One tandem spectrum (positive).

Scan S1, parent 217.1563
198.151;64
172.097;99 C8H14NO3+ (loss of C2H7N)
138.093;109 C8H12NO+ (loss of C2H9NO2)
128.109;73 C7H14NO+ (loss of C3H7NO2)
116.071;300 C5H10NO2+
100.078;61
96.081;69 C6H10N+
94.065;63 C6H8N+
86.096;102 C5H12N+
84.081;246 C5H10N+
74.060;91 C3H8NO+
72.081;999 C4H10N+
70.065;282 C4H8N+
60.046;73 C2H6NO+
What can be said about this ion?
C10H21N2O3+; most likely C10H20N2O3 as [M+H]+. No structure assigned. Estimated probability 0.92. It comes off at 0.4 min.
Ranked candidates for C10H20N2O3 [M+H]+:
  Valylvaline, CC(C)C(N)C(=O)NC(C(=O)O)C(C)C (6%)
  2-[(3-amino-2-methylbutanoyl)amino]-3-methylbutanoic acid, CC(C)C(NC(=O)C(C)C(C)N)C(=O)O (4%)
  none of these (90%)

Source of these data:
Sample origin: Homo sapiens
Acquired on: maXis
Sample: material: homogenized human fecal material; method: positive polarity, maXis Q-TOF
Data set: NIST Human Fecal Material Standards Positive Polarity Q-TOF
